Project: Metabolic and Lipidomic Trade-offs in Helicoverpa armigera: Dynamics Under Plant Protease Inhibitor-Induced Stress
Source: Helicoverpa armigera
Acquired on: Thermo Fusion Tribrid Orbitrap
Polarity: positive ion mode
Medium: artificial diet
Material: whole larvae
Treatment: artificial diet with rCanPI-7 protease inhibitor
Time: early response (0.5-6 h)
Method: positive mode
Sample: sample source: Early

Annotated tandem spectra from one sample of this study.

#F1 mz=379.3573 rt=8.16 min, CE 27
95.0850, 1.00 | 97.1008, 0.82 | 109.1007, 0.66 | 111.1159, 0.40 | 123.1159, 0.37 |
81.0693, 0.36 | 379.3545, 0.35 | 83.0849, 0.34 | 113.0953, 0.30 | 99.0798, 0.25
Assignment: Composition C25H47O2+; not identified further.
Assigned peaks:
- 81.0693 = C6H9+
- 83.0849 = C6H11+
- 95.0850 = C7H11+
- 97.1008 = C7H13+
- 99.0798 = C6H11O+
- 109.1007 = C8H13+
- 111.1159 = C8H15+
- 113.0953 = C7H13O+
- 123.1159 = C9H15+
- 379.3545 = C25H47O2+ precursor

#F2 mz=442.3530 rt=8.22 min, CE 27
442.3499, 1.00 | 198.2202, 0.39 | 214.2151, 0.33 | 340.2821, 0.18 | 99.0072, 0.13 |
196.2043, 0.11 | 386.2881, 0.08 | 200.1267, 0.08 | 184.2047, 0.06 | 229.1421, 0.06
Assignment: Best ion formula, uncertain: C25H48NO5+.
Assigned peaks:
- 99.0072 = C4H3O3+
- 184.2047 = C12H26N+
- 196.2043 = C13H26N+
- 198.2202 = C13H28N+
- 200.1267 = C10H18NO3+
- 214.2151 = C13H28NO+
- 229.1421 = C12H21O4+
- 340.2821 = C20H38NO3+ (loss of C5H10O2)
- 386.2881 = C21H40NO5+ (loss of C4H8)
- 442.3499 = C25H48NO5+ precursor

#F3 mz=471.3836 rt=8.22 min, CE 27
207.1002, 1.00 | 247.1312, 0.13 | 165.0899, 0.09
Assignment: Composition C31H51O3+; not identified further.
Assigned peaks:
- 165.0899 = C10H13O2+
- 207.1002 = C12H15O3+
- 247.1312 = C15H19O3+

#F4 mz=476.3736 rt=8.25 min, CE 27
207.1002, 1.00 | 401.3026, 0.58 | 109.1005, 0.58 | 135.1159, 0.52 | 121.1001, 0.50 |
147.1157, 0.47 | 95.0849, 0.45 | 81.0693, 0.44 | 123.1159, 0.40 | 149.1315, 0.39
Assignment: Composition C29H50NO4+; not identified further.
Possible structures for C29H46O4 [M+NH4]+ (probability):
- CC(=O)OCC=C(C)CCC=C(CCC=C(C)CCC=C(C)CCC=C(C)C)COC(C)=O (20%)
- CC(=O)OCC1C(C)=CCC2C1(C)CCC1C3(C)CCCC(C)(C)C3C(OC(C)=O)CC21C (4%)
- CC(C)=CCCC(C)=CCCC(C)=CCC(C=C(C)CCC=C(C)C)OC(=O)CCC(=O)O (3%)
- not listed (73%)
Assigned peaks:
- 81.0693 = C6H9+
- 95.0849 = C7H11+
- 109.1005 = C8H13+
- 121.1001 = C9H13+
- 123.1159 = C9H15+
- 135.1159 = C10H15+
- 147.1157 = C11H15+
- 149.1315 = C11H17+
- 207.1002 = C12H15O3+
- 401.3026 = C26H41O3+ (loss of C3H9NO)

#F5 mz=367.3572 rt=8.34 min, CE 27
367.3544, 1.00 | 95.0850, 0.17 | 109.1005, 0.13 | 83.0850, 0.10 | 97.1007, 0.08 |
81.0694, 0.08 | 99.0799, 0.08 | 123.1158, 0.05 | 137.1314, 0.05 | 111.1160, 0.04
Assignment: Composition C24H47O2+; not identified further.
Assigned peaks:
- 81.0694 = C6H9+
- 83.0850 = C6H11+
- 95.0850 = C7H11+
- 97.1007 = C7H13+
- 99.0799 = C6H11O+
- 109.1005 = C8H13+
- 111.1160 = C8H15+
- 123.1158 = C9H15+
- 137.1314 = C10H17+
- 367.3544 = C24H47O2+ precursor

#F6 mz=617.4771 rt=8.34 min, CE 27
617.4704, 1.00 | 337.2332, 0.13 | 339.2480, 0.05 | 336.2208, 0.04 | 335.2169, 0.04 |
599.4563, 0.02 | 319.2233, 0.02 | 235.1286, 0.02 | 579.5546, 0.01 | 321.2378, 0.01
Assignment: Not annotated.

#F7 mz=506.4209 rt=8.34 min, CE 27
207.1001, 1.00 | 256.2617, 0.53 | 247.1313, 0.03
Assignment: Composition C31H56NO4+; not identified further.
Assigned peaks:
- 207.1001 = C12H15O3+
- 256.2617 = C16H34NO+

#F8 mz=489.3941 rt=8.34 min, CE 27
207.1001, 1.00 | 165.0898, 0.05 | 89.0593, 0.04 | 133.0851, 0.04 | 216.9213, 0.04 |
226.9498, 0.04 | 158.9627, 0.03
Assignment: Composition C31H53O4+; not identified further.
Assigned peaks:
- 165.0898 = C10H13O2+
- 207.1001 = C12H15O3+
